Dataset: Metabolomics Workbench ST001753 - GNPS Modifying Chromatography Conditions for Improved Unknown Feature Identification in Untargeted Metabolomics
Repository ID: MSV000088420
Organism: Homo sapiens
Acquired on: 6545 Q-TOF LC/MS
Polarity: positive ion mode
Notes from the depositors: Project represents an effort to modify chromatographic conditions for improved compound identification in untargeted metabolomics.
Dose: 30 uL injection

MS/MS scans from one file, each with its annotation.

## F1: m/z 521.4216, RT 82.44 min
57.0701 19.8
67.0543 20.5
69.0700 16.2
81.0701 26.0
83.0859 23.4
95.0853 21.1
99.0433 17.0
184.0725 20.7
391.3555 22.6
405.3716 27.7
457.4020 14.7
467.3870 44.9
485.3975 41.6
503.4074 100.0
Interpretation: Ion formula probably C32H57O5+. (p = 0.83).
Assigned peaks: 57.0701: C4H9+ | 67.0543: C5H7+ | 69.0700: C5H9+ | 81.0701: C6H9+ | 83.0859: C6H11+ | 95.0853: C7H11+ | 99.0433: C5H7O2+ | 184.0725: C9H12O4+• | 391.3555: C26H47O2+ | 405.3716: C27H49O2+ | 457.4020: C31H53O2+ (loss of CH2O2 + H2O) | 467.3870: C32H51O2+ (loss of 3 H2O) | 485.3975: C32H53O3+ (loss of 2 H2O) | 503.4074: C32H55O4+ (loss of H2O)

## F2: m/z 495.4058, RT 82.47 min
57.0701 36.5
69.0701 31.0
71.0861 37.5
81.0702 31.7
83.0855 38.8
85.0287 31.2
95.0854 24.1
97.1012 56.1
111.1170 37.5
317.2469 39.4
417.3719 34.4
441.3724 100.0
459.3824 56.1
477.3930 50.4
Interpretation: Composition C30H55O5+; not identified further. (p = 0.97).
Assigned peaks: 57.0701: C4H9+ | 69.0701: C5H9+ | 71.0861: C5H11+ | 81.0702: C6H9+ | 83.0855: C6H11+ | 85.0287: C4H5O2+ | 95.0854: C7H11+ | 97.1012: C7H13+ | 111.1170: C8H15+ | 417.3719: C28H49O2+ (loss of C2H6O3) | 441.3724: C30H49O2+ (loss of 3 H2O) | 459.3824: C30H51O3+ (loss of 2 H2O) | 477.3930: C30H53O4+ (loss of H2O)

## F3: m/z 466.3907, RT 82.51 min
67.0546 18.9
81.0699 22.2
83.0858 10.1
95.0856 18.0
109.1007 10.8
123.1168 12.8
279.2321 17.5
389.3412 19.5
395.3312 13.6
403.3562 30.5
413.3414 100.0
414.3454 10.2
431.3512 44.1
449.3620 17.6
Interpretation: Composition C28H52NO4+; not identified further. (p = 0.99).
Assigned peaks: 67.0546: C5H7+ | 81.0699: C6H9+ | 83.0858: C6H11+ | 95.0856: C7H11+ | 109.1007: C8H13+ | 123.1168: C9H15+ | 279.2321: C18H31O2+ | 389.3412: C26H45O2+ (loss of C2H7NO2) | 395.3312: C28H43O+ (loss of H9NO3) | 403.3562: C27H47O2+ (loss of CH5NO2) | 413.3414: C28H45O2+ (loss of 2 H2O + NH3) | 431.3512: C28H47O3+ (loss of H2O + NH3) | 449.3620: C28H49O4+ (loss of NH3)

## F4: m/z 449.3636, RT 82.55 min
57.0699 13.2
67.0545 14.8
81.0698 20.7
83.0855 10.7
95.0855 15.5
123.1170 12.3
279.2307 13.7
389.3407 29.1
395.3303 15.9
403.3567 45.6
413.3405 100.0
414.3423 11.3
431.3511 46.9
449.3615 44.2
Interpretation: Composition C28H49O4+; not identified further. (p = 0.96) Co-elutes with F3, which gives this ion as a fragment: possibly formed in the source.
Assigned peaks: 57.0699: C4H9+ | 67.0545: C5H7+ | 81.0698: C6H9+ | 83.0855: C6H11+ | 95.0855: C7H11+ | 123.1170: C9H15+ | 279.2307: C18H31O2+ | 389.3407: C26H45O2+ (loss of C2H4O2) | 395.3303: C28H43O+ (loss of 3 H2O) | 403.3567: C27H47O2+ (loss of CH2O2) | 413.3405: C28H45O2+ (loss of 2 H2O) | 431.3511: C28H47O3+ (loss of H2O) | 449.3615: C28H49O4+ precursor

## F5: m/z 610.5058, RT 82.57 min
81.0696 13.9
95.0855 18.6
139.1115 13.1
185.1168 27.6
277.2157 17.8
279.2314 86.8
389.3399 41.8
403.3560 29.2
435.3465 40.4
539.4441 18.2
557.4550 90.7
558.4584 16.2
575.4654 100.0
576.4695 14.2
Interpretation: Likely formula C36H64O6 ([M+NH4]+, ion C36H68NO6+). (p = 0.97).
Assigned peaks: 81.0696: C6H9+ | 95.0855: C7H11+ | 139.1115: C9H15O+ | 185.1168: C10H17O3+ | 277.2157: C18H29O2+ | 279.2314: C18H31O2+ | 389.3399: C26H45O2+ | 403.3560: C27H47O2+ | 435.3465: C27H47O4+ | 539.4441: C36H59O3+ (loss of H9NO3) | 557.4550: C36H61O4+ (loss of 2 H2O + NH3) | 575.4654: C36H63O5+ (loss of H2O + NH3)

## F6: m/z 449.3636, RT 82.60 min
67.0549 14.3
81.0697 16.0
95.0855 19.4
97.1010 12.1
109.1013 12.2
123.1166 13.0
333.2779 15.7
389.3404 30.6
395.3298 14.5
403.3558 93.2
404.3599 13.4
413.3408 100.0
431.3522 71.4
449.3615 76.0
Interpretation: Ion formula probably C28H49O4+. (p = 0.87).
Assigned peaks: 67.0549: C5H7+ | 81.0697: C6H9+ | 95.0855: C7H11+ | 97.1010: C7H13+ | 109.1013: C8H13+ | 123.1166: C9H15+ | 333.2779: C22H37O2+ | 389.3404: C26H45O2+ (loss of C2H4O2) | 395.3298: C28H43O+ (loss of 3 H2O) | 403.3558: C27H47O2+ (loss of CH2O2) | 413.3408: C28H45O2+ (loss of 2 H2O) | 431.3522: C28H47O3+ (loss of H2O) | 449.3615: C28H49O4+ precursor

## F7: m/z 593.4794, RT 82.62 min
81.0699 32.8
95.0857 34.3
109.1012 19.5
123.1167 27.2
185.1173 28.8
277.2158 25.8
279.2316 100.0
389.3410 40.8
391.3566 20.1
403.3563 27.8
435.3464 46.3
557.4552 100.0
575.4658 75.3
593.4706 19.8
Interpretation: Ion formula probably C36H65O6+. (p = 0.74).
Assigned peaks: 81.0699: C6H9+ | 95.0857: C7H11+ | 109.1012: C8H13+ | 123.1167: C9H15+ | 185.1173: C10H17O3+ | 277.2158: C18H29O2+ | 279.2316: C18H31O2+ | 389.3410: C26H45O2+ | 391.3566: C26H47O2+ | 403.3563: C27H47O2+ | 435.3464: C27H47O4+ | 557.4552: C36H61O4+ (loss of 2 H2O) | 575.4658: C36H63O5+ (loss of H2O) | 593.4706: C36H65O6+ precursor

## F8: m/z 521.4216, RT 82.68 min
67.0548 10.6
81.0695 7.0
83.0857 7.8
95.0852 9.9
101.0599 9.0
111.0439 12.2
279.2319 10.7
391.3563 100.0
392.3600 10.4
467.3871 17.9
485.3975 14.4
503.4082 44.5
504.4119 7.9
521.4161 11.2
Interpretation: Formula only (level 4): ion C32H57O5+; adduct uncertain.
Assigned peaks: 67.0548: C5H7+ | 81.0695: C6H9+ | 83.0857: C6H11+ | 95.0852: C7H11+ | 101.0599: C5H9O2+ | 111.0439: C6H7O2+ | 279.2319: C18H31O2+ | 391.3563: C26H47O2+ | 467.3871: C32H51O2+ (loss of 3 H2O) | 485.3975: C32H53O3+ (loss of 2 H2O) | 503.4082: C32H55O4+ (loss of H2O) | 521.4161: C32H57O5+ precursor

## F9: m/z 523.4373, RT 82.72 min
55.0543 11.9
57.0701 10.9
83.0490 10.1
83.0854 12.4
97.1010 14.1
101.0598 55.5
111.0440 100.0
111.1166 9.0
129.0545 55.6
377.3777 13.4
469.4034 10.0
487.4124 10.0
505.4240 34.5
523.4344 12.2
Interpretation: Ion formula probably C32H59O5+. (p = 0.69).
Assigned peaks: 55.0543: C4H7+ | 57.0701: C4H9+ | 83.0490: C5H7O+ | 83.0854: C6H11+ | 97.1010: C7H13+ | 101.0598: C5H9O2+ | 111.0440: C6H7O2+ | 111.1166: C8H15+ | 129.0545: C6H9O3+ | 377.3777: C26H49O+ | 469.4034: C32H53O2+ (loss of 3 H2O) | 487.4124: C32H55O3+ (loss of 2 H2O) | 505.4240: C32H57O4+ (loss of H2O) | 523.4344: C32H59O5+ precursor

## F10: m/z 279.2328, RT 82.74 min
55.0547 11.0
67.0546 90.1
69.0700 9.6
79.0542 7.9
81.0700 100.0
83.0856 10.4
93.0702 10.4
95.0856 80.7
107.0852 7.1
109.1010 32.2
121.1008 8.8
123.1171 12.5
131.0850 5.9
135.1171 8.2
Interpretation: Composition C18H31O2+; not identified further. Likely class: Fatty Acyls. (p = 1.00).
Assigned peaks: 55.0547: C4H7+ | 67.0546: C5H7+ | 69.0700: C5H9+ | 79.0542: C6H7+ | 81.0700: C6H9+ | 83.0856: C6H11+ | 93.0702: C7H9+ | 95.0856: C7H11+ | 107.0852: C8H11+ | 109.1010: C8H13+ | 121.1008: C9H13+ | 123.1171: C9H15+ | 131.0850: C10H11+ | 135.1171: C10H15+

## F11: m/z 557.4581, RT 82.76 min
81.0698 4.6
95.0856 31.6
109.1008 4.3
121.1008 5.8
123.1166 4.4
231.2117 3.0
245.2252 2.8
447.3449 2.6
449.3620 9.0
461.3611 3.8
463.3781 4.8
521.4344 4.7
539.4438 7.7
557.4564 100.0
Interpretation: Ion formula probably C36H61O4+. (p = 0.89).
Assigned peaks: 81.0698: C6H9+ | 95.0856: C7H11+ | 109.1008: C8H13+ | 121.1008: C9H13+ | 123.1166: C9H15+ | 245.2252: C18H29+ | 447.3449: C28H47O4+ | 449.3620: C28H49O4+ | 461.3611: C29H49O4+ (loss of C7H12) | 463.3781: C29H51O4+ (loss of C7H10) | 521.4344: C36H57O2+ (loss of 2 H2O) | 539.4438: C36H59O3+ (loss of H2O) | 557.4564: C36H61O4+ precursor

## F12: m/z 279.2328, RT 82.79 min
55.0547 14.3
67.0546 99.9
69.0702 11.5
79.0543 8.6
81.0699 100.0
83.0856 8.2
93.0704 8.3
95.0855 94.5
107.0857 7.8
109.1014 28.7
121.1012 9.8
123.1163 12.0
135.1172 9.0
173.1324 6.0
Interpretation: Composition C18H31O2+; not identified further. Likely class: Fatty Acyls. (p = 1.00).
Assigned peaks: 55.0547: C4H7+ | 67.0546: C5H7+ | 69.0702: C5H9+ | 79.0543: C6H7+ | 81.0699: C6H9+ | 83.0856: C6H11+ | 93.0704: C7H9+ | 95.0855: C7H11+ | 107.0857: C8H11+ | 109.1014: C8H13+ | 121.1012: C9H13+ | 123.1163: C9H15+ | 135.1172: C10H15+

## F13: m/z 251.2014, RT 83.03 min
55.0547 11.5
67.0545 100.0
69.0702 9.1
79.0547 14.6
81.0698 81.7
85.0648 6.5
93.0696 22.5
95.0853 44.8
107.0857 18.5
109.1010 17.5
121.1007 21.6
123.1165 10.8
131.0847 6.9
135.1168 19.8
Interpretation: Composition C16H27O2+; not identified further. Likely class: Fatty Acyls. (p = 1.00).
Assigned peaks: 55.0547: C4H7+ | 67.0545: C5H7+ | 69.0702: C5H9+ | 79.0547: C6H7+ | 81.0698: C6H9+ | 85.0648: C5H9O+ | 93.0696: C7H9+ | 95.0853: C7H11+ | 107.0857: C8H11+ | 109.1010: C8H13+ | 121.1007: C9H13+ | 123.1165: C9H15+ | 131.0847: C10H11+ | 135.1168: C10H15+

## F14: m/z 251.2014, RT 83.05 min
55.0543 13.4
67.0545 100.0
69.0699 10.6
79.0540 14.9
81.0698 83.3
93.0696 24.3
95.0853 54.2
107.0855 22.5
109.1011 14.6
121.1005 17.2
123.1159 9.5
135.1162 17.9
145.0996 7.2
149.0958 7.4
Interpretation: Composition C16H27O2+; not identified further. Likely class: Fatty Acyls. (p = 1.00).
Assigned peaks: 55.0543: C4H7+ | 67.0545: C5H7+ | 69.0699: C5H9+ | 79.0540: C6H7+ | 81.0698: C6H9+ | 93.0696: C7H9+ | 95.0853: C7H11+ | 107.0855: C8H11+ | 109.1011: C8H13+ | 121.1005: C9H13+ | 123.1159: C9H15+ | 135.1162: C10H15+ | 149.0958: C10H13O+

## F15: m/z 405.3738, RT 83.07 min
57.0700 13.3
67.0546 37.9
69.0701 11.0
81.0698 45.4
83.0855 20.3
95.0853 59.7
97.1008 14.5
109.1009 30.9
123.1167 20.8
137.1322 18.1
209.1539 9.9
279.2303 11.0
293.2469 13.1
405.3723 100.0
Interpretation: Composition C27H49O2+; not identified further. Likely class: Fatty Acyls. (p = 0.92).
Assigned peaks: 57.0700: C4H9+ | 67.0546: C5H7+ | 69.0701: C5H9+ | 81.0698: C6H9+ | 83.0855: C6H11+ | 95.0853: C7H11+ | 97.1008: C7H13+ | 109.1009: C8H13+ | 123.1167: C9H15+ | 137.1322: C10H17+ | 209.1539: C13H21O2+ | 293.2469: C19H33O2+ | 405.3723: C27H49O2+ precursor

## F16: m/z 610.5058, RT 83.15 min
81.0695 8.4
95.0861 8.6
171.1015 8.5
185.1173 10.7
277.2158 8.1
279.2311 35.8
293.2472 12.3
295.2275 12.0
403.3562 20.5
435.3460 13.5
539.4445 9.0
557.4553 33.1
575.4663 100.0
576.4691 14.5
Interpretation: Likely formula C36H64O6 ([M+NH4]+, ion C36H68NO6+). (p = 0.95).
Assigned peaks: 81.0695: C6H9+ | 95.0861: C7H11+ | 171.1015: C9H15O3+ | 185.1173: C10H17O3+ | 277.2158: C18H29O2+ | 279.2311: C18H31O2+ | 293.2472: C19H33O2+ | 295.2275: C18H31O3+ | 403.3562: C27H47O2+ | 435.3460: C27H47O4+ | 539.4445: C36H59O3+ (loss of H9NO3) | 557.4553: C36H61O4+ (loss of 2 H2O + NH3) | 575.4663: C36H63O5+ (loss of H2O + NH3)

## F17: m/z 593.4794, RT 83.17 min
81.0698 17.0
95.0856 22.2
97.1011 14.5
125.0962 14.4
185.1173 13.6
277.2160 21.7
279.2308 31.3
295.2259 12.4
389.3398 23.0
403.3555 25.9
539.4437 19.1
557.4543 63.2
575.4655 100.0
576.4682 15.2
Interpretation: Composition C36H65O6+; not identified further. (p = 0.94).
Assigned peaks: 81.0698: C6H9+ | 95.0856: C7H11+ | 97.1011: C7H13+ | 125.0962: C8H13O+ | 185.1173: C10H17O3+ | 277.2160: C18H29O2+ | 279.2308: C18H31O2+ | 295.2259: C18H31O3+ | 389.3398: C26H45O2+ | 403.3555: C27H47O2+ | 539.4437: C36H59O3+ (loss of 3 H2O) | 557.4543: C36H61O4+ (loss of 2 H2O) | 575.4655: C36H63O5+ (loss of H2O)

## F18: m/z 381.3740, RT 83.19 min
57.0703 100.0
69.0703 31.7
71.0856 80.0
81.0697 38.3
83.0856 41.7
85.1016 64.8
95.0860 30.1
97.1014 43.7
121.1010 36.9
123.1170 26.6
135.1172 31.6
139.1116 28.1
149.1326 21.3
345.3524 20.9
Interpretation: Likely formula C25H48O2 ([M+H]+, ion C25H49O2+). (p = 0.73).
Assigned peaks: 57.0703: C4H9+ | 69.0703: C5H9+ | 71.0856: C5H11+ | 81.0697: C6H9+ | 83.0856: C6H11+ | 85.1016: C6H13+ | 95.0860: C7H11+ | 97.1014: C7H13+ | 121.1010: C9H13+ | 123.1170: C9H15+ | 135.1172: C10H15+ | 139.1116: C9H15O+ | 149.1326: C11H17+ | 345.3524: C25H45+ (loss of 2 H2O)

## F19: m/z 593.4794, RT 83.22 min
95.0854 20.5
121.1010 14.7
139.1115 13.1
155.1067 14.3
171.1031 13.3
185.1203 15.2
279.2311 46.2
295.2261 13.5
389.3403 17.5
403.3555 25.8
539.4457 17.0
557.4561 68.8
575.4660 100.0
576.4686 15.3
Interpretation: Composition C36H65O6+; not identified further. (p = 0.94).
Assigned peaks: 95.0854: C7H11+ | 121.1010: C9H13+ | 139.1115: C9H15O+ | 155.1067: C9H15O2+ | 279.2311: C18H31O2+ | 295.2261: C18H31O3+ | 389.3403: C26H45O2+ | 403.3555: C27H47O2+ | 539.4457: C36H59O3+ (loss of 3 H2O) | 557.4561: C36H61O4+ (loss of 2 H2O) | 575.4660: C36H63O5+ (loss of H2O)

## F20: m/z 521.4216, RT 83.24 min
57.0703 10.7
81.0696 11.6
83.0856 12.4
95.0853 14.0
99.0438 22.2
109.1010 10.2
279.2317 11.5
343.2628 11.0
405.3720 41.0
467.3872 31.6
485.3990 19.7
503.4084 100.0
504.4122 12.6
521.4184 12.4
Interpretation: Ion formula probably C32H57O5+. (p = 0.83).
Assigned peaks: 57.0703: C4H9+ | 81.0696: C6H9+ | 83.0856: C6H11+ | 95.0853: C7H11+ | 99.0438: C5H7O2+ | 109.1010: C8H13+ | 279.2317: C18H31O2+ | 405.3720: C27H49O2+ | 467.3872: C32H51O2+ (loss of 3 H2O) | 485.3990: C32H53O3+ (loss of 2 H2O) | 503.4084: C32H55O4+ (loss of H2O) | 521.4184: C32H57O5+ precursor

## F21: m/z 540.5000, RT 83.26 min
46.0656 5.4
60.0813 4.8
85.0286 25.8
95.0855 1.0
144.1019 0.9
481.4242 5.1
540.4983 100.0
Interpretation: acylcarnitine; CAR 26:0; C33H65NO4; [M+H]+.
Assigned peaks: 46.0656: C2H8N+ | 60.0813: C3H10N+ | 85.0286: C4H5O2+ | 481.4242: C30H57O4+ (loss of C3H9N) | 540.4983: C33H66NO4+ precursor

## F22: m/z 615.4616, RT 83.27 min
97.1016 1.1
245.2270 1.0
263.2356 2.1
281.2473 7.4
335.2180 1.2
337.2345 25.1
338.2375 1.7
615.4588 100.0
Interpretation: Composition C36H64NaO6+; not identified further. This ion alone may not settle the call. (p = 0.92).
Assigned peaks: 97.1016: C7H13+ | 281.2473: C18H33O2+ | 335.2180: C18H32NaO4+ | 337.2345: C18H34NaO4+ | 615.4588: C36H64NaO6+ precursor

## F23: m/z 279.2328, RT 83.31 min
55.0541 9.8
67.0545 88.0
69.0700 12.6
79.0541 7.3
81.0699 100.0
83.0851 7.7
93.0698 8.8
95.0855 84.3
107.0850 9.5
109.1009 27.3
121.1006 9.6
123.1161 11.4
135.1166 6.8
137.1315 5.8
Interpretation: Composition C18H31O2+; not identified further. Likely class: Fatty Acyls. (p = 1.00).
Assigned peaks: 55.0541: C4H7+ | 67.0545: C5H7+ | 69.0700: C5H9+ | 79.0541: C6H7+ | 81.0699: C6H9+ | 83.0851: C6H11+ | 93.0698: C7H9+ | 95.0855: C7H11+ | 107.0850: C8H11+ | 109.1009: C8H13+ | 121.1006: C9H13+ | 123.1161: C9H15+ | 135.1166: C10H15+ | 137.1315: C10H17+

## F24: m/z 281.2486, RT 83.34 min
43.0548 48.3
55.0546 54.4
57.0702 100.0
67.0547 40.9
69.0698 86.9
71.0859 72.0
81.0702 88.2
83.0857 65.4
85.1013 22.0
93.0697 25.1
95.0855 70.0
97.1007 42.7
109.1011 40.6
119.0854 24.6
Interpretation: Composition C18H33O2+; not identified further. Likely class: Fatty Acyls. (p = 1.00).
Candidates for C18H34O3 [M+H-H2O]+, with the chance of each: 10-Oxooctadecanoic acid, CCCCCCCCC(=O)CCCCCCCCC(=O)O: 30% | FA 18:1+1O, CCCCCCCCC1OC1CCCCCCCC(=O)O: 3% | none of these: 67%
Assigned peaks: 43.0548: C3H7+ | 55.0546: C4H7+ | 57.0702: C4H9+ | 67.0547: C5H7+ | 69.0698: C5H9+ | 71.0859: C5H11+ | 81.0702: C6H9+ | 83.0857: C6H11+ | 85.1013: C6H13+ | 93.0697: C7H9+ | 95.0855: C7H11+ | 97.1007: C7H13+ | 109.1011: C8H13+ | 119.0854: C9H11+

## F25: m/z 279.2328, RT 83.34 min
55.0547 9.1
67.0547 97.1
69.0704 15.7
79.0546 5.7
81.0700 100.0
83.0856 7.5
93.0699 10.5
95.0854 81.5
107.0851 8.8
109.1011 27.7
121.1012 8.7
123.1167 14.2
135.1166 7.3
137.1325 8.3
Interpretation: Composition C18H31O2+; not identified further. Likely class: Fatty Acyls. (p = 1.00).
Assigned peaks: 55.0547: C4H7+ | 67.0547: C5H7+ | 69.0704: C5H9+ | 79.0546: C6H7+ | 81.0700: C6H9+ | 83.0856: C6H11+ | 93.0699: C7H9+ | 95.0854: C7H11+ | 107.0851: C8H11+ | 109.1011: C8H13+ | 121.1012: C9H13+ | 123.1167: C9H15+ | 135.1166: C10H15+ | 137.1325: C10H17+

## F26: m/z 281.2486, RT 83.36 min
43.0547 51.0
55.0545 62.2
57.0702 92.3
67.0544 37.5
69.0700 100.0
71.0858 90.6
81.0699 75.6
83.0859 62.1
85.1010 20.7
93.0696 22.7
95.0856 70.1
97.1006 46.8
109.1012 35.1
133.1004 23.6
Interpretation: Composition C18H33O2+; not identified further. Likely class: Fatty Acyls. (p = 1.00).
Candidates for C18H34O3 [M+H-H2O]+, with the chance of each: 10-Oxooctadecanoic acid, CCCCCCCCC(=O)CCCCCCCCC(=O)O: 30% | FA 18:1+1O, CCCCCCCCC1OC1CCCCCCCC(=O)O: 3% | none of these: 67%
Assigned peaks: 43.0547: C3H7+ | 55.0545: C4H7+ | 57.0702: C4H9+ | 67.0544: C5H7+ | 69.0700: C5H9+ | 71.0858: C5H11+ | 81.0699: C6H9+ | 83.0859: C6H11+ | 85.1010: C6H13+ | 93.0696: C7H9+ | 95.0856: C7H11+ | 97.1006: C7H13+ | 109.1012: C8H13+ | 133.1004: C10H13+

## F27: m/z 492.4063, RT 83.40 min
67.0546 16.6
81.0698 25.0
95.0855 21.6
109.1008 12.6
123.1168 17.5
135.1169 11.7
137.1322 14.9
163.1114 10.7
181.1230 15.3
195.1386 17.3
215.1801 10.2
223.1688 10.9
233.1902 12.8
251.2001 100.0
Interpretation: Likely formula C30H50O4 ([M+NH4]+, ion C30H54NO4+). (p = 0.90).
Assigned peaks: 67.0546: C5H7+ | 81.0698: C6H9+ | 95.0855: C7H11+ | 109.1008: C8H13+ | 123.1168: C9H15+ | 135.1169: C10H15+ | 137.1322: C10H17+ | 163.1114: C11H15O+ | 181.1230: C11H17O2+ | 195.1386: C12H19O2+ | 215.1801: C16H23+ | 223.1688: C14H23O2+ | 233.1902: C16H25O+ | 251.2001: C16H27O2+

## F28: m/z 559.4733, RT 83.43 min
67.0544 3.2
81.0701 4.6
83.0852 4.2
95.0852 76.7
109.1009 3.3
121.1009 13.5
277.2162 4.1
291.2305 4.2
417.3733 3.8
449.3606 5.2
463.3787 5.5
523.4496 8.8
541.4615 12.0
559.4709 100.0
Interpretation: Ion formula probably C36H63O4+. (p = 0.89).
Assigned peaks: 67.0544: C5H7+ | 81.0701: C6H9+ | 83.0852: C6H11+ | 95.0852: C7H11+ | 109.1009: C8H13+ | 121.1009: C9H13+ | 277.2162: C18H29O2+ | 291.2305: C19H31O2+ | 417.3733: C28H49O2+ | 449.3606: C28H49O4+ | 463.3787: C29H51O4+ (loss of C7H12) | 523.4496: C36H59O2+ (loss of 2 H2O) | 541.4615: C36H61O3+ (loss of H2O) | 559.4709: C36H63O4+ precursor

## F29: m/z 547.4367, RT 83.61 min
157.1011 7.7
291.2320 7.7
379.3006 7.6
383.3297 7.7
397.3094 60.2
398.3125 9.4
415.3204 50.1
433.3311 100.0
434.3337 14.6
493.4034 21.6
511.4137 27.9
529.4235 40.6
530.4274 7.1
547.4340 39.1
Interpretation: Precursor ion composition C34H59O5+; no structure assigned.
Assigned peaks: 157.1011: C12H13+ | 291.2320: C19H31O2+ | 383.3297: C27H43O+ | 415.3204: C27H43O3+ | 433.3311: C27H45O4+ | 493.4034: C34H53O2+ (loss of 3 H2O) | 511.4137: C34H55O3+ (loss of 2 H2O) | 529.4235: C34H57O4+ (loss of H2O) | 547.4340: C34H59O5+ precursor

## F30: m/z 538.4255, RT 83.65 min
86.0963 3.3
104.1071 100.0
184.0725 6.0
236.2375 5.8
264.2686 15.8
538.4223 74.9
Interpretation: Composition C28H61NO6P+; not identified further. (p = 1.00).
Assigned peaks: 104.1071: C5H14NO+ | 184.0725: C5H15NO4P+ | 236.2375: C16H30N+ | 264.2686: C18H34N+ | 538.4223: C28H61NO6P+ precursor

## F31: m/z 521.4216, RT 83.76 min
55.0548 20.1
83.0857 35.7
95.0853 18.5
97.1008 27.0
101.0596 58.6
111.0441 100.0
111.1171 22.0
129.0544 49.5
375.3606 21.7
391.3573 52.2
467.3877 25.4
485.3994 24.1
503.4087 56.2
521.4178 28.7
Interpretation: Level 4: C32H57O5+.
Assigned peaks: 55.0548: C4H7+ | 83.0857: C6H11+ | 95.0853: C7H11+ | 97.1008: C7H13+ | 101.0596: C5H9O2+ | 111.0441: C6H7O2+ | 111.1171: C8H15+ | 129.0544: C6H9O3+ | 375.3606: C26H47O+ | 391.3573: C26H47O2+ | 467.3877: C32H51O2+ (loss of 3 H2O) | 485.3994: C32H53O3+ (loss of 2 H2O) | 503.4087: C32H55O4+ (loss of H2O) | 521.4178: C32H57O5+ precursor

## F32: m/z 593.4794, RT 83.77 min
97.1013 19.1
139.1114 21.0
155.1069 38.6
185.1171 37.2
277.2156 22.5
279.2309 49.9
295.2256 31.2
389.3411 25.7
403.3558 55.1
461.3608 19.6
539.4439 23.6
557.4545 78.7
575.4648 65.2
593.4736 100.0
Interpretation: Ion formula probably C36H65O6+. (p = 0.88).
Assigned peaks: 97.1013: C7H13+ | 139.1114: C9H15O+ | 155.1069: C9H15O2+ | 185.1171: C10H17O3+ | 277.2156: C18H29O2+ | 279.2309: C18H31O2+ | 295.2256: C18H31O3+ | 389.3411: C26H45O2+ | 403.3558: C27H47O2+ | 461.3608: C29H49O4+ | 539.4439: C36H59O3+ (loss of 3 H2O) | 557.4545: C36H61O4+ (loss of 2 H2O) | 575.4648: C36H63O5+ (loss of H2O) | 593.4736: C36H65O6+ precursor

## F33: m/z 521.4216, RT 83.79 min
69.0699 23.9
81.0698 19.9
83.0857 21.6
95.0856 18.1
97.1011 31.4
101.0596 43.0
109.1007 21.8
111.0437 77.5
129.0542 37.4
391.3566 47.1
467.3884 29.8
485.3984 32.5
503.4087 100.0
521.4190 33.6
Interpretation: The ion is best explained as C32H57O5+.
Assigned peaks: 69.0699: C5H9+ | 81.0698: C6H9+ | 83.0857: C6H11+ | 95.0856: C7H11+ | 97.1011: C7H13+ | 101.0596: C5H9O2+ | 109.1007: C8H13+ | 111.0437: C6H7O2+ | 129.0542: C6H9O3+ | 391.3566: C26H47O2+ | 467.3884: C32H51O2+ (loss of 3 H2O) | 485.3984: C32H53O3+ (loss of 2 H2O) | 503.4087: C32H55O4+ (loss of H2O) | 521.4190: C32H57O5+ precursor
